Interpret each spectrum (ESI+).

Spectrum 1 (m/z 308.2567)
69.070	29	C5H9+
87.044	2
98.060	4
102.055	4	C4H8NO2+
104.070	29	C4H10NO2+
116.070	26	C5H10NO2+
166.159	4	C11H20N+
170.117	29	C9H16NO2+
172.133	41	C9H18NO2+
184.133	20	C10H18NO2+
238.180	42	C14H24NO2+
240.195	100	C14H26NO2+
308.258	57	precursor
Call: Ion formula C19H34NO2+; adduct and structure open. (p = 1.00). tR 8.6 min.

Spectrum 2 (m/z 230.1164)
83.085	18	C6H11+
130.028	2
148.039	100	C8H6NO2+
230.117	12	precursor
Call: Ion formula C14H16NO2+; adduct and structure open. (p = 1.00). tR 8.5 min.
Chance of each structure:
0.46 2-cyclohexylisoindole-1,3-dione, O=C1c2ccccc2C(=O)N1C1CCCCC1 as [M+H]+
0.03 2-(cyclohexylcarbamoyl)benzoic acid, O=C(O)c1ccccc1C(=O)NC1CCCCC1 as [M+H-H2O]+
0.51 other

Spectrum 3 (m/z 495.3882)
100.112	5	C6H14N+
114.091	4	C6H12NO+
196.169	7	C12H22NO+
209.164	3
213.196	13	C12H25N2O+
251.211	2
265.190	5	C15H25N2O2+
308.269	3
309.253	4	C18H33N2O2+
326.280	7	C18H36N3O2+
363.310	2
364.295	20	C21H38N3O2+
381.321	4	C21H41N4O2+
382.306	6	C21H40N3O3+
459.369	2
477.379	83	C27H49N4O3+
495.389	100	precursor
Call: C27H51N4O4+; most likely C27H50N4O4 as [M+H]+. No structure assigned. Class: Lactams. (p = 0.90). tR 8.5 min.

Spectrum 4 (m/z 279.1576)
81.070	5	C6H9+
107.049	21	C7H7O+
133.064	36	C9H9O+
137.059	3
147.080	3
149.023	5	C8H5O3+
175.111	100	C12H15O+
219.101	2
233.116	2
261.147	3
279.156	8	precursor
Call: C16H23O4+; most likely C16H22O4 as [M+H]+. No structure assigned. (p = 0.87). tR 8.8 min.

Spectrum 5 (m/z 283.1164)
89.059	6	C4H9O2+
117.054	7	C5H9O3+
133.085	4	C6H13O3+
149.023	100	C8H5O3+
163.038	4
193.049	21	C10H9O4+
205.120	3
207.065	88	C11H11O4+
223.111	4
223.131	4
223.148	3
237.127	3
237.163	3
241.120	4
247.130	3
255.102	4
255.136	6
265.119	3
Call: C14H19O6+; most likely C14H18O6 as [M+H]+. No structure assigned. Class: Benzene and substituted derivatives. (p = 0.96). tR 8.6 min.
Chance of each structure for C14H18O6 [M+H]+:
0.29 Bis(2-methoxyethyl) phthalate, COCCOC(=O)c1ccccc1C(=O)OCCOC
0.20 bis(2-hydroxypropyl) benzene-1,2-dicarboxylate, CC(O)COC(=O)c1ccccc1C(=O)OCC(C)O
0.10 bis(3-hydroxypropyl) benzene-1,2-dicarboxylate, O=C(OCCCO)c1ccccc1C(=O)OCCCO
0.41 other

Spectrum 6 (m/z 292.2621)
69.070	42	C5H9+
70.065	4
71.049	4
86.060	4
88.075	16	C4H10NO+
100.075	24	C5H10NO+
138.127	20	C9H16N+
154.122	32	C9H16NO+
156.138	45	C9H18NO+
168.138	22	C10H18NO+
222.185	43	C14H24NO+
224.201	100	C14H26NO+
292.263	78	precursor
Call: Ion formula C19H34NO+; adduct and structure open. (p = 0.99). tR 8.6 min.

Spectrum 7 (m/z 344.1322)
95.007	4
117.054	41	C5H9O3+
163.039	14	C9H7O3+
193.049	100	C10H9O4+
207.065	9	C11H11O4+
237.075	62	C12H13O5+
283.081	32	C13H15O7+
284.134	5
298.147	6
298.184	5
316.159	5
326.147	13
326.174	13
Call: C15H22NO8+; most likely C15H18O8 as [M+NH4]+. No structure assigned. (p = 0.98). tR 8.8 min.

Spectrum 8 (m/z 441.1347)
129.052	5	C4H10NaO3+
227.052	77	C8H12NaO6+
234.148	3
235.152	2
302.174	3
325.125	26	C14H22NaO7+
353.084	2
405.200	2
408.210	9
409.214	18
423.220	2
424.247	12
441.135	100	precursor
Call: C18H26NaO11+; most likely C18H26O11 as [M+Na]+. No structure assigned. (p = 0.94). tR 8.7 min.

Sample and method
Source given for the study: environmental samples
Acquired on: LTQ Orbitrap Elite
Sample: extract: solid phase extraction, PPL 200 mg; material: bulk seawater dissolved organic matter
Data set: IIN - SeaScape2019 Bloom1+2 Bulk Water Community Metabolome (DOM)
